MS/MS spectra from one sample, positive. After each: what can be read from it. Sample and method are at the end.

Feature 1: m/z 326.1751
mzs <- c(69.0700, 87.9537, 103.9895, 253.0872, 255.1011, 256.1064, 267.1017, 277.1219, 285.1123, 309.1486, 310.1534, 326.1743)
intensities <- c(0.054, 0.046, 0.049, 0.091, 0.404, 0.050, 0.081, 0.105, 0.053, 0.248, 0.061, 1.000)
label <- c("C5H9+", NA, NA, NA, "C16H15O3+ (loss of C4H9N)", NA, "C17H15O3+ (loss of C3H9N)", "C19H17O2+ (loss of CH7NO)", NA, "C20H21O3+ (loss of NH3)", NA, "precursor")
ID: The ion is C20H24NO3+. Eluted at 222 s.

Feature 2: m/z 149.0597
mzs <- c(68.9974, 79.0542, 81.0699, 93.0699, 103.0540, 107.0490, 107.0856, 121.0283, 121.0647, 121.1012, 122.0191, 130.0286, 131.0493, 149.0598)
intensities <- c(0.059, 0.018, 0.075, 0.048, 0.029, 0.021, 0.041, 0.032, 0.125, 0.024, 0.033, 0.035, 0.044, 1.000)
label <- c("C3HO2+ (loss of C6H8)", "C6H7+ (loss of C3H2O2)", NA, "C7H9+ (loss of C2O2)", "C8H7+ (loss of CH2O2)", "C7H7O+ (loss of C2H2O)", NA, "C7H5O2+ (loss of C2H4)", "C8H9O+ (loss of CO)", NA, NA, NA, "C9H7O+ (loss of H2O)", "precursor")
ID: The ion is C9H9O2+. Eluted at 214 s.

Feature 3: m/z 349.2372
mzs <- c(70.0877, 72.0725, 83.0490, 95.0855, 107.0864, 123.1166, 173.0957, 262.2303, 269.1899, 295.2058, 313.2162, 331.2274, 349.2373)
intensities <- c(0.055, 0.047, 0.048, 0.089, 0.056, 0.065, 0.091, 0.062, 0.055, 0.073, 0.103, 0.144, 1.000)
label <- c(NA, NA, "C5H7O+", "C7H11+", "C8H11+", "C9H15+", "C12H13O+", NA, "C19H25O+ (loss of C2H8O3)", "C21H27O+ (loss of 3 H2O)", "C21H29O2+ (loss of 2 H2O)", "C21H31O3+ (loss of H2O)", "precursor")
ID: C21H33O4+; most likely C21H32O4 as [M+H]+. No structure assigned. Eluted at 218 s.
Ranked candidates for C21H32O4 [M+H]+: CC(O)C1CCC2C3=CC(=O)C4CC(O)C(O)CC4(C)C3CCC21C: 0.38 | CC(=O)C1(O)CCC2C3CCC4CC(O)CCC4(C)C3C(=O)CC21C: 0.11 | Alfadolone, CC12CC(=O)C3C(CCC4CC(O)CCC43C)C1CCC2C(=O)CO: 0.06 | none of these: 0.45

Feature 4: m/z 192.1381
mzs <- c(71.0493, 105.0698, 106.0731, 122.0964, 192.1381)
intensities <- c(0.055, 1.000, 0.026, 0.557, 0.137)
label <- c("C4H7O+", "C8H9+ (loss of C4H9NO)", NA, "C8H12N+ (loss of C4H6O)", "precursor")
ID: C12H18NO+; most likely C12H17NO as [M+H]+. No structure assigned. Eluted at 237 s.
Ranked candidates for C12H17NO [M+H]+: N-Phenethylisobutyramide, CC(C)C(=O)NCCc1ccccc1: 0.30 | C4 0 N-Acyl 2-phenylethylamine, CCCC(=O)NCCc1ccccc1: 0.17 | none of these: 0.53

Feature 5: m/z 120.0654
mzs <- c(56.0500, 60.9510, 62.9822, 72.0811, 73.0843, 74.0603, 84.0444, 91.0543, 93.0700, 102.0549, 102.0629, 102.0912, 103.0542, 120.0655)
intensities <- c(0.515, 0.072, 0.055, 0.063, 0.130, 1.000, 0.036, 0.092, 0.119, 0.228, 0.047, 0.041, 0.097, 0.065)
label <- c("C3H6N+ (loss of CH2O2 + H2O)", NA, NA, NA, NA, "C3H8NO+ (loss of CH2O2)", NA, NA, NA, "C4H8NO2+ (loss of H2O)", NA, NA, NA, "precursor")
ID: C4H10NO3+; most likely C4H9NO3 as [M+H]+. No structure assigned. Class: Carboxylic acids and derivatives. Eluted at 18 s.
Ranked candidates for C4H9NO3 [M+H]+: threonine, CC(O)C(N)C(=O)O: 0.15 | none of these: 0.85

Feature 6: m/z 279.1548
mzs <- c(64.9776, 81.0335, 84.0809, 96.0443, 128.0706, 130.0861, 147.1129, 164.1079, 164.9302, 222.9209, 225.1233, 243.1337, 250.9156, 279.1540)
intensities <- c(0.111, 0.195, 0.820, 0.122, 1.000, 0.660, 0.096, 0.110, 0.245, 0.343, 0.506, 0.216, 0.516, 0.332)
label <- c(NA, "C5H5O+", "C5H10N+", "C5H6NO+", "C6H10NO2+", "C6H12NO2+", "C6H15N2O2+", "C10H14NO+", NA, NA, "C11H17N2O3+ (loss of 3 H2O)", "C11H19N2O4+ (loss of 2 H2O)", NA, "precursor")
ID: C11H23N2O6+; most likely C11H22N2O6 as [M+H]+. No structure assigned. Class: Carboxylic acids and derivatives. Eluted at 14 s.
Ranked candidates for C11H22N2O6 [M+H]+: NC(CCCCNCC(=O)C(O)C(O)CO)C(=O)O: 0.40 | NC(CCCCNCC1(O)OCC(O)C1O)C(=O)O: 0.23 | none of these: 0.37

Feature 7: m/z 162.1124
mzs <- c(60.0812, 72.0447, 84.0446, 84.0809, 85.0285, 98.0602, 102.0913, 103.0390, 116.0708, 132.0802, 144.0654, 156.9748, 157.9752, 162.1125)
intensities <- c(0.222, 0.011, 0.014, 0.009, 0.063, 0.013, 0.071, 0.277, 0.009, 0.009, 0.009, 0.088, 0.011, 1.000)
label <- c("C3H10N+", NA, "C4H6NO+ (loss of C3H10O2)", NA, "C4H5O2+ (loss of C3H11NO)", "C5H8NO+ (loss of C2H8O2)", "C5H12NO+ (loss of C2H4O2)", "C4H7O3+ (loss of C3H9N)", NA, NA, NA, NA, NA, "precursor")
ID: The ion is C7H16NO3+. Eluted at 18 s.

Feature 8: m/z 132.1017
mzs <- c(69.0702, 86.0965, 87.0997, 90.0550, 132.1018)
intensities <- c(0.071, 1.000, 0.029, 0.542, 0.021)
label <- c("C5H9+ (loss of CH5NO2)", "C5H12N+ (loss of CH2O2)", NA, "C3H8NO2+ (loss of C3H6)", "precursor")
ID: The ion is C6H14NO2+. Class: Carboxylic acids and derivatives. Eluted at 21 s.

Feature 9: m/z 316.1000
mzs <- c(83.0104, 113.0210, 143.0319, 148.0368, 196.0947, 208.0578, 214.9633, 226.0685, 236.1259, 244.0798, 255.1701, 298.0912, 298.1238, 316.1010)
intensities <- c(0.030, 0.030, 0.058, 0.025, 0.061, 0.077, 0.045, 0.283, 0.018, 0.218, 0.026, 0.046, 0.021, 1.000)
label <- c("C2H4NaO2+", "C3H6NaO3+", "C4H8NaO4+", "C6H7NNaO2+", NA, "C8H11NNaO4+", NA, "C8H13NNaO5+ (loss of C3H6O3)", NA, "C8H15NNaO6+ (loss of C3H4O2)", NA, NA, NA, "precursor")
ID: Level 3: C11H19NO8 | [M+Na]+ | N-Acetylmuramic Acid or isomer | CC(=O)NC1C(O)OC(CO)C(O)C1OC(C)C(=O)O. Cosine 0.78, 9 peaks. Eluted at 22 s.

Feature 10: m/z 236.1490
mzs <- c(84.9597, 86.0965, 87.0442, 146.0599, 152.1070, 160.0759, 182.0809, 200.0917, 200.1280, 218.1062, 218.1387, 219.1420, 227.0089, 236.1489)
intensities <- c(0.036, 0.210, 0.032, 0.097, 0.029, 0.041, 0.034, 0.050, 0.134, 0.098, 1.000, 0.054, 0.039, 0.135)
label <- c(NA, "C5H12N+", NA, NA, NA, NA, NA, NA, "C10H18NO3+ (loss of 2 H2O)", NA, "C10H20NO4+ (loss of H2O)", NA, NA, "precursor")
ID: C10H22NO5+; most likely C10H21NO5 as [M+H]+. No structure assigned. Eluted at 23 s.

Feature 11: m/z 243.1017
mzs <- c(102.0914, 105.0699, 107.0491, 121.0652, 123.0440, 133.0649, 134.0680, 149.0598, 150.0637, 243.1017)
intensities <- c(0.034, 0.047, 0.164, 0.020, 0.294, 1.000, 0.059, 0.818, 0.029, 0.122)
label <- c(NA, "C8H9+", "C7H7O+", "C8H9O+", "C7H7O2+", "C9H9O+", NA, "C9H9O2+ (loss of C6H6O)", NA, "precursor")
ID: Tentative: Equol (C15H14O3, [M+H]+), Oc1ccc(C2COc3cc(O)ccc3C2)cc1, or a close isomer. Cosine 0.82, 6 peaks. Eluted at 157 s.

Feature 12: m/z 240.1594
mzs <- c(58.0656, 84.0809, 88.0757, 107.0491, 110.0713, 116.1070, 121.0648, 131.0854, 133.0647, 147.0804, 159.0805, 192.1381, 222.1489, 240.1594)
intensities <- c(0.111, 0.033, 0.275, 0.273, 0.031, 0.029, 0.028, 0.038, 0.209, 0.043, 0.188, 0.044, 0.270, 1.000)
label <- c("C3H8N+", "C5H10N+", "C4H10NO+", "C7H7O+", NA, "C6H14NO+", "C8H9O+", "C10H11+", NA, "C10H11O+ (loss of C3H11NO2)", "C11H11O+ (loss of C2H11NO2)", "C12H18NO+ (loss of CH4O2)", "C13H20NO2+ (loss of H2O)", "precursor")
ID: The ion is C13H22NO3+. Eluted at 30 s.

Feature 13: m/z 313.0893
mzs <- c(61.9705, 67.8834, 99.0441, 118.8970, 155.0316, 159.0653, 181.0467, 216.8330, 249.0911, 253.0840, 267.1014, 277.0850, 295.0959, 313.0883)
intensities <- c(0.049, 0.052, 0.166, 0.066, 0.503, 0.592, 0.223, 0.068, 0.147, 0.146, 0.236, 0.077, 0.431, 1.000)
label <- c(NA, NA, "C5H7O2+", NA, "C5H8NaO4+", "C7H11O4+", "C7H10NaO4+", NA, NA, NA, NA, NA, NA, "precursor")
ID: C12H18NaO8+; most likely C12H18O8 as [M+Na]+. No structure assigned. Eluted at 210 s.
Ranked candidates for C12H18O8 [M+Na]+: COC(=O)CCC(=O)OCCOC(=O)CCC(=O)OC: 0.16 | 2-(2-acetyloxypropanoyloxy)ethyl 2-acetyloxypropanoate, CC(=O)OC(C)C(=O)OCCOC(=O)C(C)OC(C)=O: 0.04 | 2-(3-acetyloxypropanoyloxy)ethyl 3-acetyloxypropanoate, CC(=O)OCCC(=O)OCCOC(=O)CCOC(C)=O: 0.03 | none of these: 0.77

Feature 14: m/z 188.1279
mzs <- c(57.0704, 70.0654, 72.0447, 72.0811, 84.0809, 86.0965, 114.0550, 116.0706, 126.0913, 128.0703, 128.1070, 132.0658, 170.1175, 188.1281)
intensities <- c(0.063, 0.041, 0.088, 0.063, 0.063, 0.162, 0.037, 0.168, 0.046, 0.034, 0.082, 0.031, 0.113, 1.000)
label <- c("C4H9+", "C4H8N+", "C3H6NO+", "C4H10N+", "C5H10N+", "C5H12N+", "C5H8NO2+ (loss of C4H10O)", "C5H10NO2+ (loss of C4H8O)", "C7H12NO+ (loss of C2H6O2)", "C6H10NO2+ (loss of C3H8O)", "C7H14NO+ (loss of C2H4O2)", "C5H10NO3+ (loss of C4H8)", "C9H16NO2+ (loss of H2O)", "precursor")
ID: The ion is C9H18NO3+. Eluted at 22 s.

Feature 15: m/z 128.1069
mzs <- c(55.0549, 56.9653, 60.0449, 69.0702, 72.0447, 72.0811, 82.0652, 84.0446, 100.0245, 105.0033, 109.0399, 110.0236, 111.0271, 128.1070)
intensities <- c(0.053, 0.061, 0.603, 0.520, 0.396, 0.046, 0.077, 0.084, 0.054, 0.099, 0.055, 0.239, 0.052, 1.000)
label <- c("C4H7+ (loss of C3H7NO)", NA, "C2H6NO+ (loss of C5H8)", "C5H9+ (loss of C2H5NO)", "C3H6NO+ (loss of C4H8)", "C4H10N+ (loss of C3H4O)", "C5H8N+ (loss of C2H6O)", "C4H6NO+ (loss of C3H8)", NA, NA, NA, NA, NA, "precursor")
ID: The ion is C7H14NO+. Eluted at 32 s.

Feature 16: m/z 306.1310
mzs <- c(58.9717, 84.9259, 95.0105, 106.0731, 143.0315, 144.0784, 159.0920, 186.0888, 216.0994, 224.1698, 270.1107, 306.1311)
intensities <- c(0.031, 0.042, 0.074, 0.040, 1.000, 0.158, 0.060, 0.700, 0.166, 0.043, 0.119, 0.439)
label <- c(NA, NA, "C3H4NaO2+", NA, "C4H8NaO4+", "C8H11NNa+", NA, "C10H13NNaO+", "C11H15NNaO2+ (loss of C3H6O3)", NA, NA, "precursor")
ID: C14H21NNaO5+; most likely C14H21NO5 as [M+Na]+. No structure assigned. Eluted at 37 s.
Ranked candidates for C14H21NO5 [M+Na]+: 3,4,5,6-tetrahydroxy-2-(2-phenylethylamino)hexanal, O=CC(NCCc1ccccc1)C(O)C(O)C(O)CO: 0.17 | none of these: 0.83

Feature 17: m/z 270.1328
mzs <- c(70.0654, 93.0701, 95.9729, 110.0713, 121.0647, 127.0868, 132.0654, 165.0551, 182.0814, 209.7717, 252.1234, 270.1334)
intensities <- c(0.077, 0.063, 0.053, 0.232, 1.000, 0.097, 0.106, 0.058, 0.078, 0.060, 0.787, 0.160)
label <- c("C4H8N+", "C7H9+", NA, NA, "C8H9O+", NA, "C5H10NO3+", "C9H9O3+", "C9H12NO3+ (loss of C4H8O2)", NA, "C13H18NO4+ (loss of H2O)", "precursor")
ID: C13H20NO5+; most likely C13H19NO5 as [M+H]+. No structure assigned. Eluted at 27 s.

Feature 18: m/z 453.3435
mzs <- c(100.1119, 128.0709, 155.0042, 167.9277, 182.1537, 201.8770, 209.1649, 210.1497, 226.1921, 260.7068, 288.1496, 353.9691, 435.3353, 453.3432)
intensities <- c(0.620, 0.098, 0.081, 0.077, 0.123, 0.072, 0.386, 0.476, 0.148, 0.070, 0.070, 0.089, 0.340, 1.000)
label <- c("C6H14N+", "C6H10NO2+", NA, NA, "C11H20NO+", NA, "C12H21N2O+", "C12H20NO2+", "C12H24N3O+", NA, NA, NA, NA, "precursor")
ID: The ion is C24H45N4O4+. Class: Lactams. Eluted at 183 s.

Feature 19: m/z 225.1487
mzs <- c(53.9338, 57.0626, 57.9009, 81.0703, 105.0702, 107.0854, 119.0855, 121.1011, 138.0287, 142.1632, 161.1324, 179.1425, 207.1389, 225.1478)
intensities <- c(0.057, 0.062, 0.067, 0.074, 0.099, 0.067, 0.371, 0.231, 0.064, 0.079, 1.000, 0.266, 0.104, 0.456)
label <- c(NA, NA, NA, "C6H9+", "C8H9+", "C8H11+", "C9H11+", "C9H13+", NA, NA, "C12H17+ (loss of CH2O2 + H2O)", "C12H19O+ (loss of CH2O2)", "C13H19O2+ (loss of H2O)", "precursor")
ID: C13H21O3+; most likely C13H20O3 as [M+H]+. No structure assigned. Eluted at 177 s.

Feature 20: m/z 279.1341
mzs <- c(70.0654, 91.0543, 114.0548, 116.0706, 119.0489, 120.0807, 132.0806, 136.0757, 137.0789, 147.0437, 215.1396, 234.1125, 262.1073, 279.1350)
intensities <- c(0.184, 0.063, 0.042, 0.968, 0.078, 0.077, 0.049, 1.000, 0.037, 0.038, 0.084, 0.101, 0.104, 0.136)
label <- c("C4H8N+ pyrrolinium (proline/pyrrolidine immonium)", "C7H7+ benzyl/tropylium", "C5H8NO2+", "C5H10NO2+", "C8H7O+", "C8H10N+ phenylalanine immonium", "C9H10N+", "C8H10NO+ tyrosine immonium", NA, "C9H7O2+", NA, "C13H16NO3+ (loss of CH3NO)", "C14H16NO4+ (loss of NH3)", "precursor")
ID: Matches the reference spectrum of tyrosyl-proline. Formula C14H18N2O4, ion [M+H]+, structure NC(Cc1ccc(O)cc1)C(=O)N1CCCC1C(=O)O. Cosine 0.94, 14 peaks. Eluted at 34 s.

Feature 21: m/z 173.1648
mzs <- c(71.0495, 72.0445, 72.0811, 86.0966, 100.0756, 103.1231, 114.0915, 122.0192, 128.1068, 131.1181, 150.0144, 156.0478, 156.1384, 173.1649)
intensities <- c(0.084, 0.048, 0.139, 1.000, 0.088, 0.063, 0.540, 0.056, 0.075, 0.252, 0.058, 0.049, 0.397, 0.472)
label <- c("C4H7O+", "C3H6NO+", "C4H10N+", "C5H12N+ (loss of C4H9NO)", "C5H10NO+ (loss of C4H11N)", "C5H15N2+ (loss of C4H6O)", "C6H12NO+ (loss of C3H9N)", NA, "C7H14NO+ (loss of C2H7N)", "C6H15N2O+ (loss of C3H6)", NA, NA, "C9H18NO+ (loss of NH3)", "precursor")
ID: C9H21N2O+; most likely C9H20N2O as [M+H]+. No structure assigned. Eluted at 28 s.
Ranked candidates for C9H20N2O [M+H]+: N-(5-aminopentyl)butanamide, CCCC(=O)NCCCCCN (in silico): 0.10 | N-(5-aminopentyl)-2-methylpropanamide, CC(C)C(=O)NCCCCCN: 0.09 | none of these: 0.81

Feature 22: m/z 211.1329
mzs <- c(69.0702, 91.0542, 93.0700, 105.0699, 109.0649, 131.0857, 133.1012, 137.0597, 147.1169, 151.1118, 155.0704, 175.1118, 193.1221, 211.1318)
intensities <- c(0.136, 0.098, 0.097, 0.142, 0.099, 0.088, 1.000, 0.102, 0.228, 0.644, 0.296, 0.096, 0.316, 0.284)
label <- c("C5H9+", "C7H7+", "C7H9+", "C8H9+", "C7H9O+", "C10H11+ (loss of C2H8O3)", "C10H13+ (loss of C2H6O3)", "C8H9O2+ (loss of C4H10O)", "C11H15+ (loss of CH2O2 + H2O)", "C10H15O+ (loss of C2H4O2)", "C8H11O3+ (loss of C4H8)", "C12H15O+ (loss of 2 H2O)", "C12H17O2+ (loss of H2O)", "precursor")
ID: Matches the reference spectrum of Jasmonic acid. Formula C12H18O3, ion [M+H]+, structure CCC=CCC1C(=O)CCC1CC(=O)O. Eluted at 159 s.

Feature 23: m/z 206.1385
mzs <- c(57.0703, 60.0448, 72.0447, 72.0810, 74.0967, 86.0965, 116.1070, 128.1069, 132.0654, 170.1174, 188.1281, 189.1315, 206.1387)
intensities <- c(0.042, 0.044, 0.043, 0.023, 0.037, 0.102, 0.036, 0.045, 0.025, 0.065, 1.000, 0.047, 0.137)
label <- c("C4H9+", NA, "C3H6NO+", NA, "C4H12N+", "C5H12N+", "C6H14NO+ (loss of C3H6O3)", "C7H14NO+ (loss of C2H6O3)", NA, "C9H16NO2+ (loss of 2 H2O)", "C9H18NO3+ (loss of H2O)", NA, "precursor")
ID: Level 3: related to the [M+H]+ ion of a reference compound, CCCCNC(C=O)C(O)C(O)C(O)CO, with -CH2O (-30.0106 Da). (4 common, 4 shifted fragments) Ion C9H20NO4+, neutral C9H19NO4. Treat the relationship as a lead only. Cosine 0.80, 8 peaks. Eluted at 22 s.

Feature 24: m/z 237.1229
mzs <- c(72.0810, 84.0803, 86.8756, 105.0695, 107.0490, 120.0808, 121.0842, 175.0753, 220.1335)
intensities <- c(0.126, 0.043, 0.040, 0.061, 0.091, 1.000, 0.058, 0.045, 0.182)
label <- c("C4H10N+", "C5H10N+", NA, "C8H9+", "C7H7O+", "C8H10N+", NA, "C11H11O2+ (loss of CH6N2O)", NA)
ID: C12H17N2O3+; most likely C12H16N2O3 as [M+H]+. No structure assigned. Eluted at 35 s.

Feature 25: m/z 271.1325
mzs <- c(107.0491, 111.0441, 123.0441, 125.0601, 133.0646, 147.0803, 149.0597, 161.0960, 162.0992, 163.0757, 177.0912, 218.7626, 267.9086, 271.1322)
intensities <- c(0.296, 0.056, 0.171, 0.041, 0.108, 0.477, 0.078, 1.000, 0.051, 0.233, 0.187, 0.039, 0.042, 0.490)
label <- c("C7H7O+", "C6H7O2+", "C7H7O2+", "C7H9O2+", "C9H9O+", "C10H11O+", "C9H9O2+", "C11H13O+", NA, "C10H11O2+", "C11H13O2+ (loss of C6H6O)", NA, NA, "precursor")
ID: The ion is C17H19O3+. Eluted at 207 s.

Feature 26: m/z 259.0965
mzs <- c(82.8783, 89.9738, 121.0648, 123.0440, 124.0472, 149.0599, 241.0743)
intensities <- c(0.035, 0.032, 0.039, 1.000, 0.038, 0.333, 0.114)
label <- c(NA, NA, NA, "C7H7O2+", NA, "C9H9O2+", NA)
ID: C15H15O4+; most likely C15H14O4 as [M+H]+. No structure assigned. Eluted at 220 s.
Ranked candidates for C15H14O4 [M+H]+: Demethylvestitol, Oc1ccc(C2COc3cc(O)ccc3C2)c(O)c1: 0.34 | 3'-Hydroxyequol, Oc1ccc2c(c1)OCC(c1ccc(O)c(O)c1)C2: 0.03 | none of these: 0.63

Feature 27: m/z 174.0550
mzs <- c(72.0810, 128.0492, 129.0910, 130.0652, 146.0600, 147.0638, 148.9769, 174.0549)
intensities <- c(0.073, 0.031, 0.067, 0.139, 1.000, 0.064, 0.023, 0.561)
label <- c(NA, NA, NA, "C9H8N+ (loss of CO2)", "C9H8NO+ (loss of CO)", NA, NA, "precursor")
ID: C10H8NO2+; most likely C10H7NO2 as [M+H]+. No structure assigned. Eluted at 63 s.
Ranked candidates for C10H7NO2 [M+H]+: 2-quinolinecarboxylic acid, O=C(O)c1ccc2ccccc2n1: 0.42 | none of these: 0.58

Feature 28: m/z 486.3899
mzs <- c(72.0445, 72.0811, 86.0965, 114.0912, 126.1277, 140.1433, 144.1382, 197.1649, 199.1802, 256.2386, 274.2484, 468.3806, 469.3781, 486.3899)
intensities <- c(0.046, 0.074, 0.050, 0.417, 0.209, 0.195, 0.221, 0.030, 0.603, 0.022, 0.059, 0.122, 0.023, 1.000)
label <- c("C3H6NO+", "C4H10N+", "C5H12N+", "C6H12NO+", "C8H16N+", "C9H18N+", "C8H18NO+", "C11H21N2O+", "C11H23N2O+", NA, "C14H32N3O2+", "C26H50N3O4+ (loss of H2O)", NA, "precursor")
ID: Best ion formula, uncertain: C26H52N3O5+. Eluted at 227 s.

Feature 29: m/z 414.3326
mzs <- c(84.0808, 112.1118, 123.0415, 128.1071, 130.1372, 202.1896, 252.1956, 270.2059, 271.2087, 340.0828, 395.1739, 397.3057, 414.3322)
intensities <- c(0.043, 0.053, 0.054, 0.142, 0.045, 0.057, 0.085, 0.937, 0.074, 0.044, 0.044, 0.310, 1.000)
label <- c("C5H10N+", "C7H14N+", NA, "C7H14NO+", NA, NA, "C15H26NO2+", "C15H28NO3+", NA, NA, NA, "C22H41N2O4+ (loss of NH3)", "precursor")
ID: Best ion formula, uncertain: C22H44N3O4+. Eluted at 224 s.

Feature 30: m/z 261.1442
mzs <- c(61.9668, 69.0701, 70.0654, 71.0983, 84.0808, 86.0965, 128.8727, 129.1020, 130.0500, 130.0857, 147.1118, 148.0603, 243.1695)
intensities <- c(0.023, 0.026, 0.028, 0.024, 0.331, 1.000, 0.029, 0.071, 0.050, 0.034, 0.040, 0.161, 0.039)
label <- c(NA, "C5H9+", "C4H8N+", NA, "C5H10N+", "C5H12N+", NA, "C6H13N2O+", "C5H8NO3+", "C6H12NO2+", NA, "C5H10NO4+", NA)
ID: [M+H]+ of C11H20N2O5. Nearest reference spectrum Leu-Glu, CC(C)CC(N)C(=O)NC(CCC(=O)O)C(=O)O; the fit is partial, so an isomer is as likely. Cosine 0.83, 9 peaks. Eluted at 27 s.

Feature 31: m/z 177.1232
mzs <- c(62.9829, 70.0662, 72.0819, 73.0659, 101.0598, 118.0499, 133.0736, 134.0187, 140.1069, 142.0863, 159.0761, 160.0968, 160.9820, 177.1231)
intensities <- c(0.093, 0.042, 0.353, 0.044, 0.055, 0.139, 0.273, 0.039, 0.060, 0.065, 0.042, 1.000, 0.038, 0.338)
label <- c(NA, NA, NA, NA, "C5H9O2+ (loss of C2H8N2O)", "C4H8NO3+ (loss of C3H9N)", NA, NA, NA, "C7H12NO2+ (loss of H2O + NH3)", NA, "C7H14NO3+ (loss of NH3)", NA, "precursor")
ID: The ion is C7H17N2O3+. Eluted at 18 s.
Ranked candidates: Betonicine, C[N+]1(C)CC(O)CC1C(=O)[O-] as [M+NH4]+: 0.26 | 2-(aminomethyl)-1-(2-hydroxyethyl)pyrrolidine-3,4-diol, NCC1C(O)C(O)CN1CCO as [M+H]+: 0.05 | none of these: 0.69

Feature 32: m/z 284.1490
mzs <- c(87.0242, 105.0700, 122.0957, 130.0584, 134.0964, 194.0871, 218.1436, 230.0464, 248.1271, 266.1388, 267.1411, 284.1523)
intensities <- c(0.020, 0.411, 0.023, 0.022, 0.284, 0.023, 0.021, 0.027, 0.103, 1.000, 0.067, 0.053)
label <- c(NA, "C8H9+", NA, NA, "C9H12N+", NA, NA, NA, NA, "C14H20NO4+ (loss of H2O)", NA, "precursor")
ID: C14H22NO5+; most likely C14H21NO5 as [M+H]+. No structure assigned. Eluted at 37 s.
Ranked candidates for C14H21NO5 [M+H]+: 3,4,5,6-tetrahydroxy-2-(2-phenylethylamino)hexanal, O=CC(NCCc1ccccc1)C(O)C(O)C(O)CO: 0.14 | OCC1OC(O)(CNCCc2ccccc2)C(O)C1O (in silico): 0.05 | OC1COC(O)(CNCCc2ccccc2)C(O)C1O (in silico): 0.05 | OCC1(O)OC(CNCCc2ccccc2)C(O)C1O: 0.03 | none of these: 0.73

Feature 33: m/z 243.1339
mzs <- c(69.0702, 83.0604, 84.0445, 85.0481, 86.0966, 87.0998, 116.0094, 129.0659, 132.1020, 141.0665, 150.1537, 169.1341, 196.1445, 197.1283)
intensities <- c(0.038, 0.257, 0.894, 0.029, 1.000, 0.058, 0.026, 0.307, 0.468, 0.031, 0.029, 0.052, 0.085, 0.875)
label <- c(NA, "C4H7N2+", "C4H6NO+", NA, "C5H12N+", NA, NA, "C5H9N2O2+", "C6H14NO2+", NA, NA, "C9H17N2O+ (loss of C2H2O3)", NA, "C10H17N2O2+ (loss of CH2O2)")
ID: C11H19N2O4+; most likely C11H18N2O4 as [M+H]+. No structure assigned. Class: Carboxylic acids and derivatives. Eluted at 33 s.
Ranked candidates for C11H18N2O4 [M+H]+: 3-(5-butan-2-yl-3,6-dioxopiperazin-2-yl)propanoic acid, CCC(C)C1NC(=O)C(CCC(=O)O)NC1=O: 0.07 | PyroglutamylIsoleucine, CCC(C)C(NC(=O)C1CCC(=O)N1)C(=O)O: 0.06 | Pyroglutamylleucine, CC(C)CC(NC(=O)C1CCC(=O)N1)C(=O)O: 0.05 | none of these: 0.82

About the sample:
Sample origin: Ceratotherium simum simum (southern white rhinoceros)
Instrument: Q Exactive
Preparation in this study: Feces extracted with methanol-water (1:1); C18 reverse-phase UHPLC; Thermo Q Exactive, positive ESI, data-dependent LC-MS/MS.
Extract: methanol-water (1:1)
Sex: female
Material: feces
Health: healthy
Method: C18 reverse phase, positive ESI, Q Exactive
Title: SD Zoo - Rhino fecal samples 2019
Keywords: Rhino, fecal
